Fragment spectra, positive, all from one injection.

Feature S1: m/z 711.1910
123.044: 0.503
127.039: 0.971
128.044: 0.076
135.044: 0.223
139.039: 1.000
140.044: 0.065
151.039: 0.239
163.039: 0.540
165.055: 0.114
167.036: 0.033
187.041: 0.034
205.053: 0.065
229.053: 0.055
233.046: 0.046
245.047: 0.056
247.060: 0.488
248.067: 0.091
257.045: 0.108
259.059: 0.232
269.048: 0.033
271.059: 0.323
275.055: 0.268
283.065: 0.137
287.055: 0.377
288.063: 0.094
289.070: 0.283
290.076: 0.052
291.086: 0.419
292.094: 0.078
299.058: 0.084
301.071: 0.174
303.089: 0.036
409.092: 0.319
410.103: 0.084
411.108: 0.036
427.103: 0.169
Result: C35H35O16+; most likely C35H34O16 as [M+H]+. No structure assigned. Class: Flavonoids. It comes off at 96 s.
Peak formulas, by exact mass: 123.044 C7H7O2+ | 127.039 C6H7O3+ | 135.044 C8H7O2+ | 139.039 C7H7O3+ | 151.039 C8H7O3+ | 163.039 C9H7O3+ | 165.055 C9H9O3+ | 233.046 C12H9O5+ | 247.060 C13H11O5+ | 257.045 C14H9O5+ | 259.059 C14H11O5+ | 271.059 C15H11O5+ | 275.055 C14H11O6+ | 287.055 C15H11O6+ | 289.070 C15H13O6+ | 291.086 C15H15O6+ | 301.071 C16H13O6+ | 409.092 C22H17O8+ | 427.103 C22H19O9+
Chance of each structure for C35H34O16 [M+H]+: Oc1cc(O)c2c(c1)OC(c1ccc(O)c(O)c1)C(OC1OCC(O)C(O)C1O)C2c1c(O)cc(O)c2c1OC(c1ccc(O)c(O)c1)C(O)C2 (in silico): 0.16 | Oc1cc(O)c2c(c1)OC(c1ccc(O)c(O)c1)C(O)C2c1c(OC2OCC(O)C(O)C2O)cc(O)c2c1OC(c1ccc(O)c(O)c1)C(O)C2: 0.06 | none of these: 0.78

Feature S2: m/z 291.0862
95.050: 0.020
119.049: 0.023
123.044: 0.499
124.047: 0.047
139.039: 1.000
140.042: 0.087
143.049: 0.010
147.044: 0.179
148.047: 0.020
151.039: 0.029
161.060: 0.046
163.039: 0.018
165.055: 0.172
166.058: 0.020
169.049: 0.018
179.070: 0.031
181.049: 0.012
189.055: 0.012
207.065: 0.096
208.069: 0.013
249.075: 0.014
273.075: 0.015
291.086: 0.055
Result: Putatively epicatechin (C15H14O6, [M+H]+): Oc1cc(O)c2c(c1)OC(c1ccc(O)c(O)c1)C(O)C2 The spectrum does not separate it from 3`,4,4`,5,7-Pentahydroxyflavan (Oc1cc(O)c2c(c1)OC(c1ccc(O)c(O)c1)CC2O). Belongs to Phenylpropanoids and polyketides > Flavonoids. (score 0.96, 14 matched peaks) Possibly an in-source product of S1. It comes off at 97 s.
Peak formulas, by exact mass: 95.050 C6H7O+ | 119.049 C8H7O+ | 123.044 C7H7O2+ | 139.039 C7H7O3+ | 143.049 C10H7O+ | 147.044 C9H7O2+ | 151.039 C8H7O3+ | 161.060 C10H9O2+ | 163.039 C9H7O3+ | 165.055 C9H9O3+ | 169.049 C8H9O4+ | 179.070 C10H11O3+ | 181.049 C9H9O4+ | 189.055 C11H9O3+ | 207.065 C11H11O4+ (loss of C4H4O2) | 291.086 C15H15O6+ precursor

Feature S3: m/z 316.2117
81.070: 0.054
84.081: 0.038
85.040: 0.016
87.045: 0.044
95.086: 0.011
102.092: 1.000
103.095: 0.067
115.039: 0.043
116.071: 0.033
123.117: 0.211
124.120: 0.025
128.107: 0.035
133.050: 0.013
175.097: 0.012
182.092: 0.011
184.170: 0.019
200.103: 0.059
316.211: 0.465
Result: C16H30NO5+; most likely C16H29NO5 as [M+H]+. No structure assigned. Class: Fatty Acyls. It comes off at 99 s.
Peak formulas, by exact mass: 81.070 C6H9+ | 87.045 C4H7O2+ | 102.092 C5H12NO+ | 115.039 C5H7O3+ | 123.117 C9H15+ | 316.211 C16H30NO5+ precursor
Chance of each structure for C16H29NO5 [M+H]+: COC(=O)CCC(=O)OCCN1C(C)(C)CC(O)CC1(C)C: 0.11 | CC1(C)CC(OC(=O)CCCC(=O)O)CC(C)(C)N1CCO (in silico): 0.03 | COC(=O)CCC(=O)OC1CC(C)(C)N(CCO)C(C)(C)C1 (in silico): 0.03 | none of these: 0.83

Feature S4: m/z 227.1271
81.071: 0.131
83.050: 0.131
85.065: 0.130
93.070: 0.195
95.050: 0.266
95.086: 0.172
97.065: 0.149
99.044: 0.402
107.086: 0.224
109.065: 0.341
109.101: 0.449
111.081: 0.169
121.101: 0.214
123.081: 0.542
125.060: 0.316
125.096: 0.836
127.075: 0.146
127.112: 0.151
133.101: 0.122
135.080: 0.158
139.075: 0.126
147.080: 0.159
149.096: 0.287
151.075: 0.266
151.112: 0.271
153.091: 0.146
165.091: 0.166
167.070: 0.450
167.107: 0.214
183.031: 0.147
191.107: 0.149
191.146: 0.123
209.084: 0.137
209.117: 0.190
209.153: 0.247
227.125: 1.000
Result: Unassigned. It comes off at 100 s.

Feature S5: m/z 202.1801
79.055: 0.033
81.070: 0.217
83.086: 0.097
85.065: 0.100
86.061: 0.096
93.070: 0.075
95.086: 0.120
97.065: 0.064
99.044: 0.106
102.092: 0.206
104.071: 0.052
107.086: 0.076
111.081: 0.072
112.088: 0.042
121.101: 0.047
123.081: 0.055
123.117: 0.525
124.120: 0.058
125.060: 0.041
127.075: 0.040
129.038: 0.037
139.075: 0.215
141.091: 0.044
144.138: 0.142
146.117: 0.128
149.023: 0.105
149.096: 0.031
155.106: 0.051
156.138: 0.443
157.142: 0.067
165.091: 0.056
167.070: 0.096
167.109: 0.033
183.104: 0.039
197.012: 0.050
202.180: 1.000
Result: Composition C11H24NO2+; not identified further. It comes off at 101 s.
Peak formulas, by exact mass: 79.055 C6H7+ | 81.070 C6H9+ | 83.086 C6H11+ | 85.065 C5H9O+ | 93.070 C7H9+ | 95.086 C7H11+ | 97.065 C6H9O+ | 99.044 C5H7O2+ | 107.086 C8H11+ (loss of C3H13NO2) | 111.081 C7H11O+ (loss of C4H13NO) | 121.101 C9H13+ (loss of C2H11NO2) | 123.117 C9H15+ (loss of C2H9NO2) | 156.138 C9H18NO+ (loss of C2H6O) | 202.180 C11H24NO2+ precursor

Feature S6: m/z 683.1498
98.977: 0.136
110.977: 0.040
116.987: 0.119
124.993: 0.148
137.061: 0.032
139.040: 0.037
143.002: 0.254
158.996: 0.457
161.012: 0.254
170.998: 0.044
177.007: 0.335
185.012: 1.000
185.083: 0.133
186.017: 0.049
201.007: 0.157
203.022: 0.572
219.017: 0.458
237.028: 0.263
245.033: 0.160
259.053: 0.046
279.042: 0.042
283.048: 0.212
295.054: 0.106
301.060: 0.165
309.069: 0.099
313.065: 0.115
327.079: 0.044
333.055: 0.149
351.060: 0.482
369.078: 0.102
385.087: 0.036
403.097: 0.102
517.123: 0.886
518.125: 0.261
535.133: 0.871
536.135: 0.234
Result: No confident match or formula. It comes off at 102 s.

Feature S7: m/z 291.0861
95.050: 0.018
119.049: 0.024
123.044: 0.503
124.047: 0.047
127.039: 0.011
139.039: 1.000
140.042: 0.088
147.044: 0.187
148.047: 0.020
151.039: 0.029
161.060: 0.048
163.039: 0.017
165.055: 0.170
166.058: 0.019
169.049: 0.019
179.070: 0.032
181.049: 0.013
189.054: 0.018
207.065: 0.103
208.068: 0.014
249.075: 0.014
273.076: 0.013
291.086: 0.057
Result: Putatively epicatechin (C15H14O6, [M+H]+): Oc1cc(O)c2c(c1)OC(c1ccc(O)c(O)c1)C(O)C2 Alternative with the same formula: 3`,4,4`,5,7-Pentahydroxyflavan (Oc1cc(O)c2c(c1)OC(c1ccc(O)c(O)c1)CC2O). (Flavonoids). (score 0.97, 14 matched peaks). It comes off at 103 s.
Peak formulas, by exact mass: 95.050 C6H7O+ | 119.049 C8H7O+ | 123.044 C7H7O2+ | 127.039 C6H7O3+ | 139.039 C7H7O3+ | 147.044 C9H7O2+ | 151.039 C8H7O3+ | 161.060 C10H9O2+ | 163.039 C9H7O3+ | 165.055 C9H9O3+ | 169.049 C8H9O4+ | 179.070 C10H11O3+ | 181.049 C9H9O4+ | 189.054 C11H9O3+ | 207.065 C11H11O4+ (loss of C4H4O2) | 291.086 C15H15O6+ precursor

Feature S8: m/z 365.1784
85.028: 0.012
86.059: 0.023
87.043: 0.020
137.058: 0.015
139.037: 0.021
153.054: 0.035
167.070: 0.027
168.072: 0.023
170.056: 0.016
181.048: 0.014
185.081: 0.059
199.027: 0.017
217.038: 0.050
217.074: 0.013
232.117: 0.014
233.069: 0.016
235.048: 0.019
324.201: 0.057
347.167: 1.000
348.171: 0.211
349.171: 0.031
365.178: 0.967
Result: No confident match or formula. It comes off at 103 s.

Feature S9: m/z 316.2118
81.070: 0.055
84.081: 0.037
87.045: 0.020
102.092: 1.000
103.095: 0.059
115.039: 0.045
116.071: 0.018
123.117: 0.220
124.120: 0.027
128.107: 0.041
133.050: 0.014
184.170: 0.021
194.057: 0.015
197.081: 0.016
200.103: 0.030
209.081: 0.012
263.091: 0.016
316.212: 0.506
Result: C16H30NO5+; most likely C16H29NO5 as [M+H]+. No structure assigned. Class: Fatty Acyls. It comes off at 104 s.
Peak formulas, by exact mass: 81.070 C6H9+ | 102.092 C5H12NO+ | 115.039 C5H7O3+ | 123.117 C9H15+ | 128.107 C7H14NO+ | 316.212 C16H30NO5+ precursor
Chance of each structure for C16H29NO5 [M+H]+: COC(=O)CCC(=O)OCCN1C(C)(C)CC(O)CC1(C)C: 0.11 | CC1(C)CC(OC(=O)CCCC(=O)O)CC(C)(C)N1CCO (in silico): 0.03 | COC(=O)CCC(=O)OC1CC(C)(C)N(CCO)C(C)(C)C1 (in silico): 0.03 | none of these: 0.83

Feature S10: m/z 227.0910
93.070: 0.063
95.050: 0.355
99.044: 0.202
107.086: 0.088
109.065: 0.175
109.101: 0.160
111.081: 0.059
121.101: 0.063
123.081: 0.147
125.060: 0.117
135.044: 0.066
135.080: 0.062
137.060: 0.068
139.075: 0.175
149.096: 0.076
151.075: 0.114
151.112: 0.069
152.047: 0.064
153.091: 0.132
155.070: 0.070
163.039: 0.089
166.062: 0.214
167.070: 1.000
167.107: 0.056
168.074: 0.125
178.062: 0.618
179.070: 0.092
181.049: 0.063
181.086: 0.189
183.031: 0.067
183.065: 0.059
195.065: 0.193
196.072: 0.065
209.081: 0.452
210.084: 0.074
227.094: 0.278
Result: Composition C11H15O5+; not identified further. It comes off at 106 s.
Peak formulas, by exact mass: 93.070 C7H9+ | 95.050 C6H7O+ | 99.044 C5H7O2+ | 107.086 C8H11+ | 109.065 C7H9O+ | 109.101 C8H13+ | 111.081 C7H11O+ | 121.101 C9H13+ | 123.081 C8H11O+ | 125.060 C7H9O2+ | 135.044 C8H7O2+ (loss of C3H8O3) | 135.080 C9H11O+ (loss of C2H4O4) | 137.060 C8H9O2+ (loss of C3H6O3) | 139.075 C8H11O2+ (loss of C3H4O3) | 149.096 C10H13O+ (loss of CH2O4) | 151.075 C9H11O2+ (loss of C2H4O3) | 153.091 C9H13O2+ (loss of C2H2O3) | 155.070 C8H11O3+ (loss of C3H4O2) | 163.039 C9H7O3+ (loss of C2H8O2) | 166.062 C9H10O3+• | 167.070 C9H11O3+ (loss of C2H4O2) | 178.062 C10H10O3+• | 179.070 C10H11O3+ (loss of CH4O2) | 181.049 C9H9O4+ (loss of C2H6O) | 181.086 C10H13O3+ (loss of CH2O2) | 183.065 C9H11O4+ (loss of C2H4O) | 195.065 C10H11O4+ (loss of CH4O) | 209.081 C11H13O4+ (loss of H2O)

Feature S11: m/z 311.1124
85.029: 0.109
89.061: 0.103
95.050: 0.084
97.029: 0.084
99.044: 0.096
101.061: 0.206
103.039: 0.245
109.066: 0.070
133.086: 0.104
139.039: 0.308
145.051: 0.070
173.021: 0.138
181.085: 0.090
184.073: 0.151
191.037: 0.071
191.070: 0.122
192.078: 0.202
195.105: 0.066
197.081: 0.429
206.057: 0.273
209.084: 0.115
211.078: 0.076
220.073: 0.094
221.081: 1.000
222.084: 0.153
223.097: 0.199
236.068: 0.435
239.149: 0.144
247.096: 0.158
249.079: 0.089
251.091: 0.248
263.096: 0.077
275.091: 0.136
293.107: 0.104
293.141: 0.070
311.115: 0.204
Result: Composition C15H19O7+; not identified further. It comes off at 106 s.
Peak formulas, by exact mass: 85.029 C4H5O2+ | 95.050 C6H7O+ | 97.029 C5H5O2+ | 99.044 C5H7O2+ | 103.039 C4H7O3+ | 139.039 C7H7O3+ | 181.085 C10H13O3+ | 184.073 C9H12O4+• | 191.070 C11H11O3+ | 192.078 C11H12O3+• | 197.081 C10H13O4+ | 206.057 C11H10O4+• | 221.081 C12H13O4+ (loss of C3H6O3) | 223.097 C12H15O4+ (loss of C3H4O3) | 236.068 C12H12O5+• | 247.096 C14H15O4+ (loss of CH2O2 + H2O) | 251.091 C13H15O5+ (loss of C2H4O2) | 275.091 C15H15O5+ (loss of 2 H2O) | 311.115 C15H19O7+ precursor

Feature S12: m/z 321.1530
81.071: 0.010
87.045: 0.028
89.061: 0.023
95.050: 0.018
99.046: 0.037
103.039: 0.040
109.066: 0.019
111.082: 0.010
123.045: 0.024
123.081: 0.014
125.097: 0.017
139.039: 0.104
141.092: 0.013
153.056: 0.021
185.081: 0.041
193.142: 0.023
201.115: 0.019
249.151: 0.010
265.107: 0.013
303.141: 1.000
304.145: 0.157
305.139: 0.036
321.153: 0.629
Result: Not annotated. It comes off at 106 s.

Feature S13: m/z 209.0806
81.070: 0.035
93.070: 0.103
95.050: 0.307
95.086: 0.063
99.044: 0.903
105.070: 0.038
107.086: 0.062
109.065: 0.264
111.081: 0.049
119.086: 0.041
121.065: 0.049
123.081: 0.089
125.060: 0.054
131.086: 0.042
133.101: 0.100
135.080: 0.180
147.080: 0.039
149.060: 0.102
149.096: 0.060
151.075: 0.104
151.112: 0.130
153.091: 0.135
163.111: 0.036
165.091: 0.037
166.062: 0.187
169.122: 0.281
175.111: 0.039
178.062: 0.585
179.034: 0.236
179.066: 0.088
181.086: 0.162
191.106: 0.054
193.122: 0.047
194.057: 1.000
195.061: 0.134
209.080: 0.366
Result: Composition C11H13O4+; not identified further. It comes off at 107 s.
Peak formulas, by exact mass: 93.070 C7H9+ | 95.050 C6H7O+ | 95.086 C7H11+ | 99.044 C5H7O2+ | 107.086 C8H11+ | 109.065 C7H9O+ | 111.081 C7H11O+ (loss of C4H2O3) | 119.086 C9H11+ (loss of C2H2O4) | 121.065 C8H9O+ (loss of C3H4O3) | 123.081 C8H11O+ (loss of C3H2O3) | 125.060 C7H9O2+ (loss of C4H4O2) | 131.086 C10H11+ (loss of CH2O4) | 135.080 C9H11O+ (loss of C2H2O3) | 149.060 C9H9O2+ (loss of C2H4O2) | 151.075 C9H11O2+ (loss of C2H2O2) | 153.091 C9H13O2+ (loss of C2O2) | 166.062 C9H10O3+• | 178.062 C10H10O3+• | 179.034 C9H7O4+ (loss of C2H6) | 181.086 C10H13O3+ (loss of CO) | 194.057 C10H10O4+• | 209.080 C11H13O4+ precursor

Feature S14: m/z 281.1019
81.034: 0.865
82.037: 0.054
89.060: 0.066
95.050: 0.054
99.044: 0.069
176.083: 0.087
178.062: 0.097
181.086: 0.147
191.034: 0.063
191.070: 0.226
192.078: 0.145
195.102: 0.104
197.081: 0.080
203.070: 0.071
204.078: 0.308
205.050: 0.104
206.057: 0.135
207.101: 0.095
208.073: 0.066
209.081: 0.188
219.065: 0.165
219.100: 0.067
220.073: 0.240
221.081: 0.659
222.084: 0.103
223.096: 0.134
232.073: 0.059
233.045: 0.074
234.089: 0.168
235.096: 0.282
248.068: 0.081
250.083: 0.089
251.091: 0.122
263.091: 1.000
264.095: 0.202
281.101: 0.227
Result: Composition C14H17O6+; not identified further. It comes off at 110 s.
Peak formulas, by exact mass: 81.034 C5H5O+ | 89.060 C4H9O2+ | 95.050 C6H7O+ | 99.044 C5H7O2+ | 181.086 C10H13O3+ | 191.034 C10H7O4+ (loss of C4H10O2) | 191.070 C11H11O3+ (loss of C3H6O3) | 192.078 C11H12O3+• | 195.102 C11H15O3+ (loss of C3H2O3) | 197.081 C10H13O4+ (loss of C4H4O2) | 203.070 C12H11O3+ (loss of C2H6O3) | 204.078 C12H12O3+• | 205.050 C11H9O4+ (loss of C3H8O2) | 206.057 C11H10O4+• | 207.101 C12H15O3+ (loss of C2H2O3) | 209.081 C11H13O4+ (loss of C3H4O2) | 219.065 C12H11O4+ (loss of C2H6O2) | 220.073 C12H12O4+• | 221.081 C12H13O4+ (loss of C2H4O2) | 223.096 C12H15O4+ (loss of C2H2O2) | 233.045 C12H9O5+ (loss of C2H8O) | 234.089 C13H14O4+• | 235.096 C13H15O4+ (loss of CH2O2) | 251.091 C13H15O5+ (loss of CH2O) | 263.091 C14H15O5+ (loss of H2O) | 281.101 C14H17O6+ precursor

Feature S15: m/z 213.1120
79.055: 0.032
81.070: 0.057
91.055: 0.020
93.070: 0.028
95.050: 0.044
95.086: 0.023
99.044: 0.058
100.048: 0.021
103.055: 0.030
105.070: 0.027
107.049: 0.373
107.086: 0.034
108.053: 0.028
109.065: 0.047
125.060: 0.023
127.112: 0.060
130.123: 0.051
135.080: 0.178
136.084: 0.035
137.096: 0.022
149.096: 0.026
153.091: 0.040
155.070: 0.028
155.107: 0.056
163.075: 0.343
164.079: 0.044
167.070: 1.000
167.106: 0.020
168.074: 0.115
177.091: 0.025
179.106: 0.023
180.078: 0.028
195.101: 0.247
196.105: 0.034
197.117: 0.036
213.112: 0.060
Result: Composition C11H17O4+; not identified further. Class: Phenols. It comes off at 110 s.
Peak formulas, by exact mass: 81.070 C6H9+ | 95.050 C6H7O+ | 99.044 C5H7O2+ | 107.049 C7H7O+ | 109.065 C7H9O+ | 127.112 C8H15O+ (loss of C3H2O3) | 135.080 C9H11O+ (loss of C2H6O3) | 153.091 C9H13O2+ (loss of C2H4O2) | 155.107 C9H15O2+ (loss of C2H2O2) | 163.075 C10H11O2+ (loss of CH6O2) | 167.070 C9H11O3+ (loss of C2H6O) | 195.101 C11H15O3+ (loss of H2O) | 213.112 C11H17O4+ precursor

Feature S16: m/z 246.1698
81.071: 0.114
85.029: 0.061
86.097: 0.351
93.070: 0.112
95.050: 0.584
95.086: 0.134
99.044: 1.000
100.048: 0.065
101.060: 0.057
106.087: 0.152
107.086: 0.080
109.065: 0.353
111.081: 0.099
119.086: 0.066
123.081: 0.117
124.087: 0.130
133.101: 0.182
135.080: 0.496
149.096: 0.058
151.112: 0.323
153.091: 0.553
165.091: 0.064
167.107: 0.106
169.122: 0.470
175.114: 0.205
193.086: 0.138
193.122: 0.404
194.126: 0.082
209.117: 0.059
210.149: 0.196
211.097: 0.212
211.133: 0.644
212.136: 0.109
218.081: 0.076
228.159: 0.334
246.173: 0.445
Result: Composition C12H24NO4+; not identified further. It comes off at 110 s.
Peak formulas, by exact mass: 81.071 C6H9+ | 85.029 C4H5O2+ | 93.070 C7H9+ | 95.050 C6H7O+ | 95.086 C7H11+ | 99.044 C5H7O2+ | 101.060 C5H9O2+ | 107.086 C8H11+ | 109.065 C7H9O+ | 111.081 C7H11O+ | 119.086 C9H11+ | 123.081 C8H11O+ | 135.080 C9H11O+ | 149.096 C10H13O+ (loss of C2H11NO3) | 151.112 C10H15O+ (loss of C2H9NO3) | 153.091 C9H13O2+ (loss of C3H11NO2) | 165.091 C10H13O2+ (loss of C2H11NO2) | 167.107 C10H15O2+ (loss of C2H9NO2) | 169.122 C10H17O2+ (loss of C2H7NO2) | 193.122 C12H17O2+ (loss of 2 H2O + NH3) | 210.149 C12H20NO2+ (loss of 2 H2O) | 211.133 C12H19O3+ (loss of H2O + NH3) | 228.159 C12H22NO3+ (loss of H2O)

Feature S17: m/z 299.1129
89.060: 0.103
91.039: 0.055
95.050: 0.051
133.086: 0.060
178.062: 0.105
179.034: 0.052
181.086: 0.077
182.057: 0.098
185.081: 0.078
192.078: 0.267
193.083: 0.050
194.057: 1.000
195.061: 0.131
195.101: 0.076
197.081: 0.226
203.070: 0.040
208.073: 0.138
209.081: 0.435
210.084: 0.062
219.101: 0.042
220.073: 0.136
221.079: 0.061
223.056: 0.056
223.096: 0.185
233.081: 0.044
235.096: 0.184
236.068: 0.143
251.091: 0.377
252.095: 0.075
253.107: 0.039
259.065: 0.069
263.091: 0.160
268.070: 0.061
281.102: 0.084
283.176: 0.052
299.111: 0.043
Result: Composition C14H19O7+; not identified further. It comes off at 111 s.
Peak formulas, by exact mass: 89.060 C4H9O2+ | 91.039 C3H7O3+ | 95.050 C6H7O+ | 178.062 C10H10O3+• | 179.034 C9H7O4+ | 181.086 C10H13O3+ | 185.081 C9H13O4+ | 192.078 C11H12O3+• | 194.057 C10H10O4+• | 195.101 C11H15O3+ | 197.081 C10H13O4+ | 203.070 C12H11O3+ (loss of C2H8O4) | 208.073 C11H12O4+• | 209.081 C11H13O4+ (loss of C3H6O3) | 219.101 C13H15O3+ (loss of CH4O4) | 220.073 C12H12O4+• | 223.096 C12H15O4+ (loss of C2H4O3) | 233.081 C13H13O4+ (loss of CH6O3) | 235.096 C13H15O4+ (loss of CH2O2 + H2O) | 236.068 C12H12O5+• | 251.091 C13H15O5+ (loss of CH4O2) | 263.091 C14H15O5+ (loss of 2 H2O) | 281.102 C14H17O6+ (loss of H2O) | 299.111 C14H19O7+ precursor

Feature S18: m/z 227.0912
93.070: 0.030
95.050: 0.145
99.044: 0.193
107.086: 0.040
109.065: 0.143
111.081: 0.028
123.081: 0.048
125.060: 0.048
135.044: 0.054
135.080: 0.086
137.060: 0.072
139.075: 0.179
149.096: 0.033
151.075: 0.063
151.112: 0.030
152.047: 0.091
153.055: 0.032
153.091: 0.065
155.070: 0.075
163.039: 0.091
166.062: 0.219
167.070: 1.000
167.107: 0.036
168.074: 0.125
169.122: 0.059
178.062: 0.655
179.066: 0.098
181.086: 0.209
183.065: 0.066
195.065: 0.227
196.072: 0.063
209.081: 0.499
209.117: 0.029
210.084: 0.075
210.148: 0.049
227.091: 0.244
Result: Composition C11H15O5+; not identified further. It comes off at 112 s.
Peak formulas, by exact mass: 95.050 C6H7O+ | 99.044 C5H7O2+ | 107.086 C8H11+ | 109.065 C7H9O+ | 123.081 C8H11O+ | 125.060 C7H9O2+ | 135.044 C8H7O2+ (loss of C3H8O3) | 135.080 C9H11O+ (loss of C2H4O4) | 137.060 C8H9O2+ (loss of C3H6O3) | 139.075 C8H11O2+ (loss of C3H4O3) | 151.075 C9H11O2+ (loss of C2H4O3) | 153.091 C9H13O2+ (loss of C2H2O3) | 155.070 C8H11O3+ (loss of C3H4O2) | 163.039 C9H7O3+ (loss of C2H8O2) | 166.062 C9H10O3+• | 167.070 C9H11O3+ (loss of C2H4O2) | 178.062 C10H10O3+• | 181.086 C10H13O3+ (loss of CH2O2) | 183.065 C9H11O4+ (loss of C2H4O) | 195.065 C10H11O4+ (loss of CH4O) | 209.081 C11H13O4+ (loss of H2O) | 227.091 C11H15O5+ precursor

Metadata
Source given for the study: environmental samples
MS platform: Q-Exactive
Preparation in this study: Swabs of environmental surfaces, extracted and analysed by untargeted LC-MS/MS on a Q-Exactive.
Material: environmental swab
Setting: human habitat
Data set: MS Human Habitat Group 2
